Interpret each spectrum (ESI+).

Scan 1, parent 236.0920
162.0549[14] <C9H8NO2+ (C3H6O2 lost)>
190.0862[15] <C11H12NO2+ (CH2O2 lost)>
218.0812[100] <C12H12NO3+ (H2O lost)>
236.0919[11] <precursor>
-> Ion C12H14NO4+, likely [M+H]+ of C12H13NO4; structure open. Elutes at 81 s.

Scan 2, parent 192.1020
103.0543[9] <C8H7+ (C3H7NO2 lost)>
121.0649[8] <C8H9O+ (C3H5NO lost)>
131.0493[5] <C9H7O+ (C2H7NO lost)>
131.0731[9]
146.0965[100] <C10H12N+ (CH2O2 lost)>
149.0599[5] <C9H9O2+ (C2H5N lost)>
151.0756[6] <C9H11O2+ (C2H3N lost)>
164.1072[9] <C10H14NO+ (CO lost)>
174.0916[43] <C11H12NO+ (H2O lost)>
175.0995[5]
176.0708[71] <C10H10NO2+ (CH4 lost)>
177.0787[41] <C10H11NO2+•>
190.0864[13]
192.1021[27] <precursor>
-> Composition C11H14NO2+; not identified further. Elutes at 81 s.

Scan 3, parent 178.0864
68.0496[5] <C4H6N+>
79.0543[2] <C6H7+ (C4H5NO2 lost)>
81.0699[4] <C6H9+ (C4H3NO2 lost)>
91.0543[3] <C7H7+ (C3H5NO2 lost)>
105.0699[2] <C8H9+ (C2H3NO2 lost)>
109.0648[6] <C7H9O+ (C3H3NO lost)>
115.0543[3] <C9H7+ (CH5NO2 lost)>
132.0810[2] <C9H10N+ (CH2O2 lost)>
135.0441[17] <C8H7O2+ (C2H5N lost)>
137.0598[12] <C8H9O2+ (C2H3N lost)>
143.0493[4] <C10H7O+ (H2O + NH3 lost)>
162.0551[1] <C9H8NO2+ (CH4 lost)>
163.0628[12] <C9H9NO2+•>
178.0863[100] <precursor>
-> Composition C10H12NO2+; not identified further. Elutes at 82 s.

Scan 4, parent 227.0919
72.9369[8]
79.0540[8] <C6H7+>
91.0540[19] <C7H7+>
93.0696[17] <C7H9+>
95.0489[10] <C6H7O+>
103.0539[18] <C8H7+>
107.0489[9] <C7H7O+>
113.9637[10]
121.0646[29] <C8H9O+>
123.0439[12] <C7H7O2+>
131.0490[15] <C9H7O+ (C2H8O4 lost)>
137.0595[16] <C8H9O2+ (C3H6O3 lost)>
149.0597[20] <C9H9O2+ (C2H6O3 lost)>
167.0704[100] <C9H11O3+ (C2H4O2 lost)>
-> Ion C11H15O5+, likely [M+H]+ of C11H14O5; structure open. Elutes at 82 s.

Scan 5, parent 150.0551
67.0540[3]
94.0649[52] <C6H8N+ (C2O2 lost)>
122.0600[100] <C7H8NO+ (CO lost)>
150.0551[16] <precursor>
-> Composition C8H8NO2+; not identified further. Likely class: Pyridines and derivatives. Elutes at 83 s.

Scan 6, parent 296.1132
91.0541[8] <C7H7+>
95.0486[5] <C6H7O+>
108.1204[4]
119.0491[10] <C8H7O+>
151.0754[100] <C9H11O2+>
173.0601[4] <C11H9O2+>
173.1404[4]
176.0344[24] <C9H6NO3+>
216.8901[5]
217.0741[7]
228.0456[4]
232.0974[67] <C13H14NO3+ (CH2O2 + H2O lost)>
233.0811[6] <C13H13O4+ (CH5NO2 lost)>
250.1080[64] <C13H16NO4+ (CH2O2 lost)>
-> Ion C14H18NO6+, likely [M+H]+ of C14H17NO6; structure open. Elutes at 84 s.

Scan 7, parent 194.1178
58.0649[20]
91.0540[27] <C7H7+>
107.0489[6] <C7H7O+ (C4H9NO lost)>
116.0619[6]
123.0442[3] <C7H7O2+ (C4H9N lost)>
129.0698[6] <C10H9+ (CH7NO2 lost)>
131.0490[5]
131.0854[100] <C10H11+ (CH5NO2 lost)>
135.0440[13] <C8H7O2+ (C3H9N lost)>
137.0593[3] <C8H9O2+ (C3H7N lost)>
141.0700[5] <C11H9+ (2 H2O + NH3 lost)>
144.0570[8]
159.0805[46] <C11H11O+ (H2O + NH3 lost)>
177.0913[13] <C11H13O2+ (NH3 lost)>
-> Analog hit: Salsolinol | CC1NCCc2cc(O)c(O)cc21 | [M+H]+ | delta +14.0157 | +CH2. So [M+H]+ of C11H15NO2. Most simply one more CH2 (methylated form or homolog), position undetermined. The formula is firmer than the structure. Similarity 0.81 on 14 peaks. Elutes at 85 s.

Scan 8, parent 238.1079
91.0542[16] <C7H7+>
95.0490[4] <C6H7O+>
115.0543[5] <C9H7+>
117.0700[5] <C9H9+>
119.0492[12]
143.0492[9]
145.0649[4] <C10H9O+ (C2H7NO3 lost)>
151.0754[49] <C9H11O2+ (C3H5NO2 lost)>
160.0759[4]
175.0755[18] <C11H11O2+ (CH5NO2 lost)>
177.0786[17] <C10H11NO2+•>
192.1019[100] <C11H14NO2+ (CH2O2 lost)>
-> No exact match. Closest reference: 3-Methyl-L-phenylalanine, Cc1cccc(CC(N)C(=O)O)c1 ([M+H]+ 180.1019), shifted by +58.0055 (+C2H2O2). That gives C12H15NO4 ([M+H]+). Treat the relationship as a lead only. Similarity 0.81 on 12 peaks. Elutes at 86 s.

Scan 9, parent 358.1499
61.0283[5] <C2H5O2+>
69.0334[11] <C4H5O+>
85.0282[23] <C4H5O2+>
97.0283[14] <C5H5O2+>
109.0283[5] <C6H5O2+>
150.0914[24] <C9H12NO+>
151.0391[5] <C8H7O3+>
152.1071[15] <C9H14NO+>
165.0788[7]
166.0864[100] <C9H12NO2+>
168.1022[23] <C9H14NO2+>
178.0866[27] <C10H12NO2+>
180.1025[6] <C10H14NO2+>
196.0970[25] <C10H14NO3+>
-> Tentative composition C16H24NO8+. Elutes at 87 s.

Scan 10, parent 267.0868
57.0700[5] <C4H9+>
61.0282[12] <C2H5O2+>
81.0697[7] <C6H9+>
95.0856[7] <C7H11+>
97.0282[8] <C5H5O2+>
119.0491[18] <C8H7O+>
133.0284[7] <C8H5O2+>
137.0599[5] <C8H9O2+>
147.0442[38] <C9H7O2+>
153.0546[30] <C8H9O3+>
161.0599[11] <C10H9O2+>
177.0550[100] <C10H9O3+ (C3H6O3 lost)>
192.0423[6]
203.0701[6] <C12H11O3+ (CH2O2 + H2O lost)>
-> Composition C13H15O6+; not identified further. Elutes at 89 s.

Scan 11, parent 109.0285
51.0232[6] <C4H3+ (C2H2O2 lost)>
53.0388[87] <C4H5+ (C2O2 lost)>
55.0546[4]
67.0544[14]
70.9420[8]
72.9375[3]
79.0546[6]
81.0338[100] <C5H5O+ (CO lost)>
81.0702[7]
88.9526[5]
109.0286[5] <precursor>
-> Composition C6H5O2+; not identified further. Elutes at 90 s.
Candidates, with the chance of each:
- 5-Hydroxymethyl-2-furancarboxaldehyde, O=Cc1ccc(CO)o1 as [M+H-H2O]+: 0.21
- 1,4-benzoquinone, O=C1C=CC(=O)C=C1 as [M+H]+: 0.04
- something else: 0.75

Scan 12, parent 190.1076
57.0697[14] <C4H9+>
60.0442[5] <C2H6NO+>
67.0540[27] <C5H7+>
72.9369[4]
84.0806[48] <C5H10N+>
85.0645[100] <C5H9O+>
90.9477[3]
102.0911[19] <C5H12NO+ (C3H4O3 lost)>
-> Composition C8H16NO4+; not identified further. Elutes at 92 s.

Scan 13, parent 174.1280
55.9343[15]
56.9347[7]
58.0650[100] <C3H8N+>
59.0728[59]
60.0806[25] <C3H10N+>
69.0697[3]
72.9369[9]
73.0282[6]
82.0649[6] <C5H8N+ (C7H8 lost)>
90.9475[6]
118.0649[8] <C8H8N+ (C4H8 lost)>
132.0807[12] <C9H10N+ (C3H6 lost)>
174.1283[4] <precursor>
-> Composition C12H16N+; not identified further. Elutes at 96 s.

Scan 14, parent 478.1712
69.0333[6] <C4H5O+>
85.0280[18] <C4H5O2+>
97.0281[6] <C5H5O2+>
99.0438[4]
127.0387[6] <C6H7O3+>
203.0487[3]
242.0824[6]
260.0916[7] <C14H14NO4+>
270.0755[5] <C15H12NO4+>
288.0868[22] <C15H14NO5+>
298.1074[9] <C17H16NO4+>
301.0947[7]
316.1179[100] <C17H18NO5+>
-> Composition C23H28NO10+; not identified further. Elutes at 101 s.

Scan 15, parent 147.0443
55.9343[19]
64.9271[28]
65.0384[20] <C5H5+ (C4H2O2 lost)>
69.9338[34]
70.9417[7]
80.9520[4]
83.0685[10]
87.9446[11]
88.9522[4]
91.0540[100] <C7H7+ (C2O2 lost)>
101.0790[10]
105.9547[16]
118.9632[5]
119.0491[22] <C8H7O+ (CO lost)>
-> Composition C9H7O2+; not identified further. Another ion of the same compound would help confirm this. Elutes at 101 s.

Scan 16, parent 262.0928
70.0649[100] <C4H8N+>
71.0489[33] <C4H7O+>
88.0755[30] <C4H10NO+>
98.0598[16] <C5H8NO+>
116.0705[55] <C5H10NO2+>
127.1123[5] <C8H15O+>
130.0862[32] <C6H12NO2+>
134.0804[9] <C5H12NO3+>
168.9216[4]
-> Ion C10H16NO7+, likely [M+H]+ of C10H15NO7; structure open. Likely class: Carboxylic acids and derivatives. Elutes at 105 s.

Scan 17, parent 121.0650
51.0227[7] <C4H3+ (C4H6O lost)>
53.0387[8] <C4H5+ (C4H4O lost)>
56.9645[5]
61.9276[10]
65.0383[8] <C5H5+ (C3H4O lost)>
77.0384[25] <C6H5+ (C2H4O lost)>
91.0541[43] <C7H7+ (CH2O lost)>
93.0695[18] <C7H9+ (CO lost)>
95.0490[100] <C6H7O+ (C2H2 lost)>
103.0541[39] <C8H7+ (H2O lost)>
121.0649[14] <precursor>
-> Composition C8H9O+; not identified further. Elutes at 111 s.

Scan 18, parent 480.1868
69.0333[8] <C4H5O+>
85.0282[14] <C4H5O2+>
97.0284[8] <C5H5O2+>
103.0425[3]
127.0389[5] <C6H7O3+>
151.0757[7] <C9H11O2+>
164.0707[25] <C9H10NO2+>
182.0816[50] <C9H12NO3+>
233.7411[4]
266.9490[4]
300.1238[18] <C17H18NO4+>
318.1344[100] <C17H20NO5+>
371.3518[3]
400.8242[3]
-> Composition C23H30NO10+; not identified further. Elutes at 112 s.

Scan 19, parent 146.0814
55.9342[6]
56.0493[10] <C3H6N+ (C3H6O3 lost)>
59.9301[7]
60.9380[5]
70.0649[4] <C4H8N+ (C2H4O3 lost)>
72.0805[7] <C4H10N+ (C2H2O3 lost)>
72.9369[9]
77.9406[6]
82.0649[100] <C5H8N+ (CH2O2 + H2O lost)>
90.9478[5]
100.0755[96] <C5H10NO+ (CH2O2 lost)>
100.9566[5]
118.0858[5] <C5H12NO2+ (CO lost)>
118.9678[4]
-> Ion C6H12NO3+, likely [M+H]+ of C6H11NO3; structure open. Likely class: Carboxylic acids and derivatives. Elutes at 114 s.
Candidates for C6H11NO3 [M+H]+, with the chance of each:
- CN1CC(O)CC1C(=O)O: 0.36
- O=C(O)C1CCC(O)CN1: 0.07
- (4-hydroxy-1-methylpyrrolidin-2-yl) formate, CN1CC(O)CC1OC=O: 0.04
- something else: 0.53

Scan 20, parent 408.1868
109.0648[3]
137.0599[100] <C8H9O2+>
147.0443[5] <C9H7O2+>
151.0750[4]
179.0706[12] <C10H11O3+>
211.0970[39] <C11H15O4+>
-> Ion C17H30NO10+, likely [M+NH4]+ of C17H26O10; structure open. Elutes at 121 s.

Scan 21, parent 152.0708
77.0383[5] <C6H5+ (C2H5NO2 lost)>
79.0540[41] <C6H7+ (C2H3NO2 lost)>
81.0333[9] <C5H5O+ (C3H5NO lost)>
95.0489[13] <C6H7O+ (C2H3NO lost)>
106.0649[24] <C7H8N+ (CH2O2 lost)>
107.0489[100] <C7H7O+ (CH3NO lost)>
109.0282[7] <C6H5O2+ (C2H5N lost)>
114.9706[3]
128.9864[4]
134.0600[15] <C8H8NO+ (H2O lost)>
135.0440[6] <C8H7O2+ (NH3 lost)>
-> Composition C8H10NO2+; not identified further. Likely class: Phenols. Elutes at 124 s.
Candidates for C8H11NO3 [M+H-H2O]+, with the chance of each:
- Norepinephrine, NCC(O)c1ccc(O)c(O)c1: 0.42
- 2-(2-amino-1-hydroxyethyl)benzene-1,4-diol, NCC(O)c1cc(O)ccc1O: 0.03
- something else: 0.55

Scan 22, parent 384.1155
136.0616[16] <C5H6N5+>
151.0389[45]
162.0774[29] <C7H8N5+>
177.7860[6]
188.0567[12] <C8H6N5O+>
192.0508[9]
192.1025[9]
195.9809[7]
206.0679[10] <C8H8N5O2+>
234.0628[14] <C9H8N5O3+>
243.1861[5]
252.0732[100] <C9H10N5O4+>
263.9716[6]
-> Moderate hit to S-N6-succinyladenosine, O=C(O)CC(Nc1ncnc2c1ncn2C1OC(CO)C(O)C1O)C(=O)O; C14H17N5O8 as [M+H]+. The formula is firmer than the structure. Belongs to Nucleosides, nucleotides, and analogues > Purine nucleosides. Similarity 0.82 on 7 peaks. Elutes at 125 s.

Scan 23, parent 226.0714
57.0697[6] <C4H9+>
91.0540[100] <C7H7+>
119.0490[37] <C8H7O+>
134.0965[7]
137.0597[89] <C8H9O2+ (C2H3NO3 lost)>
153.0183[7] <C7H5O4+ (C3H7NO lost)>
158.1143[3]
-> Composition C10H12NO5+; not identified further. Elutes at 128 s.

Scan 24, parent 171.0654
53.9389[6]
55.0178[4] <C3H3O+>
55.0541[15] <C4H7+>
65.0384[67] <C5H5+>
67.0540[3]
68.9969[20] <C3HO2+>
69.0333[3]
72.0442[14]
81.0333[11] <C5H5O+ (C3H6O3 lost)>
83.0490[19] <C5H7O+ (C3H4O3 lost)>
93.0333[5] <C6H5O+ (C2H6O3 lost)>
111.0439[100] <C6H7O2+ (C2H4O2 lost)>
121.0396[3]
139.0389[10] <C7H7O3+ (CH4O lost)>
-> Ion C8H11O4+, likely [M+H]+ of C8H10O4; structure open. Elutes at 128 s.

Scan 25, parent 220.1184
57.0697[18] <C4H9+>
59.0489[10] <C3H7O+>
67.0540[16] <C5H7+>
69.0696[8] <C5H9+>
70.0285[20] <C3H4NO+>
72.0441[27] <C3H6NO+>
73.0281[7] <C3H5O2+>
85.0645[15] <C5H9O+>
90.0547[100] <C3H8NO2+>
95.0489[11] <C6H7O+>
98.0234[10] <C4H4NO2+>
116.0341[13] <C4H6NO3+ from *C(=O)NCCC(=O)O>
124.0754[26] <C7H10NO+ (C2H8O4 lost)>
142.0860[6] <C7H12NO2+ (C2H6O3 lost)>
-> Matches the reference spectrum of pantothenic acid. Formula C9H17NO5, ion [M+H]+, structure CC(C)(CO)C(O)C(=O)NCCC(=O)O. (Organic oxygen compounds / Organooxygen compounds). Elutes at 132 s.

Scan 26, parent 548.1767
197.8755[3]
282.0760[9] <C16H12NO4+>
283.0840[7]
296.0926[37] <C17H14NO4+>
309.1017[5]
327.1100[10]
341.0898[100] <C18H15NO6+•>
341.1341[5]
342.0972[7] <C18H16NO6+>
368.1131[10] <C20H18NO6+>
386.1242[61] <C20H20NO7+>
418.3596[3]
489.1614[6]
548.1774[31] <precursor>
-> Level 4: C26H30NO12+. Elutes at 134 s.

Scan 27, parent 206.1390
55.9343[7]
56.0130[8] <C2H2NO+>
57.0698[9] <C4H9+>
58.0650[62] <C3H8N+>
59.0490[8] <C3H7O+>
67.0540[13] <C5H7+>
74.0235[11] <C2H4NO2+>
76.0755[100] <C3H10NO+>
85.0646[7] <C5H9O+>
95.0490[10] <C6H7O+>
102.0549[12] <C4H8NO2+>
160.0388[8]
178.0500[15]
191.0943[8]
-> Level 3: C9H19NO4 | [M+H]+ | Dexpanthenol or isomer | CC(C)(CO)C(O)C(=O)NCCCO. Compound class: Fatty Acyls. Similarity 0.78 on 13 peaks. Elutes at 134 s.

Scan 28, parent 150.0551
53.0385[23] <C4H5+ (C4H3NO2 lost)>
55.9343[15]
65.0384[22] <C5H5+ (C3H3NO2 lost)>
67.0540[63] <C5H7+ (C3HNO2 lost)>
67.9347[9]
71.9291[6]
72.9370[10]
77.0384[8] <C6H5+ (C2H3NO2 lost)>
79.0541[6] <C6H7+ (C2HNO2 lost)>
90.9475[6]
94.0649[100] <C6H8N+ (C2O2 lost)>
95.0490[10] <C6H7O+ (C2HNO lost)>
106.0650[14] <C7H8N+ (CO2 lost)>
122.0600[22] <C7H8NO+ (CO lost)>
-> Composition C8H8NO2+; not identified further. Likely class: Pyridines and derivatives. Elutes at 140 s.

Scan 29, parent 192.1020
55.9345[4]
90.9474[4]
105.0698[7] <C8H9+ (C3H5NO2 lost)>
148.0759[5] <C9H10NO+ (C2H4O lost)>
149.0835[19] <C9H11NO+•>
177.0787[100] <C10H11NO2+•>
192.1021[60] <precursor>
-> Composition C11H14NO2+; not identified further. Elutes at 142 s.

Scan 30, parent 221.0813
55.0178[8] <C3H3O+>
71.0126[10] <C3H3O2+>
91.0540[9] <C7H7+>
105.0696[8] <C8H9+>
107.0488[6] <C7H7O+>
119.0856[12] <C9H11+>
128.0620[23] <C10H8+•>
129.0698[100] <C10H9+ (C2H4O4 lost)>
145.0646[8] <C10H9O+ (C2H4O3 lost)>
147.0440[7] <C9H7O2+ (C3H6O2 lost)>
147.0807[14] <C10H11O+ (C2H2O3 lost)>
157.0648[42] <C11H9O+ (CH2O2 + H2O lost)>
160.0516[8]
175.0759[13] <C11H11O2+ (CH2O2 lost)>
-> Composition C12H13O4+; not identified further. Elutes at 142 s.

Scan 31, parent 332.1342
61.0282[5] <C2H5O2+>
69.0333[11] <C4H5O+>
85.0282[40] <C4H5O2+>
91.0538[3] <C7H7+>
95.0489[13] <C6H7O+>
97.0282[10] <C5H5O2+>
107.0490[24] <C7H7O+>
109.0283[6] <C6H5O2+>
119.0490[3] <C8H7O+>
123.0439[41] <C7H7O2+>
127.0388[6] <C6H7O3+>
135.0440[100] <C8H7O2+>
137.0597[23]
153.0547[10]
-> Level 3: related to the [M+NH4]+ ion of 3-[4-[(2S,3R,4S,5S,6R)-3,4,5-trihydroxy-6-(hydroxymethyl)oxan-2-yl]oxyphenyl]prop-2-enoic acid, O=C(O)C=Cc1ccc(OC2OC(CO)C(O)C(O)C2O)cc1, with -C (-12.0000 Da). That gives C14H18O8 ([M+NH4]+). The formula is firmer than the structure. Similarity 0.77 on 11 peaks. Elutes at 144 s.

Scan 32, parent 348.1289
61.0282[11] <C2H5O2+>
69.0333[20] <C4H5O+>
71.0489[3]
73.0281[3]
81.0333[7] <C5H5O+>
85.0281[100] <C4H5O2+>
97.0282[30] <C5H5O2+>
99.0438[5] <C5H7O2+>
109.0281[10] <C6H5O2+>
123.0439[97] <C7H7O2+>
127.0388[16] <C6H7O3+>
145.0495[4] <C6H9O4+>
-> Composition C14H22NO9+; not identified further. Likely class: Organooxygen compounds. Elutes at 145 s.

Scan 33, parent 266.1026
57.0700[4]
91.0540[13] <C7H7+>
119.0491[36] <C8H7O+>
131.8814[4]
138.0569[3]
147.0441[100] <C9H7O2+>
222.1801[3]
-> Composition C13H16NO5+; not identified further. Elutes at 150 s.

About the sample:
Species: Piper
Instrument: Orbitrap ID-X
Preparation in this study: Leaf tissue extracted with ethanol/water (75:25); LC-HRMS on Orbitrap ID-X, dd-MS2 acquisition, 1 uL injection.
Extract: ethanol/water 75:25
Method: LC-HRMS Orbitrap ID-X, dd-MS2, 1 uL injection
Material: leaf
Study: Piper Plants LC-HRMS Screening
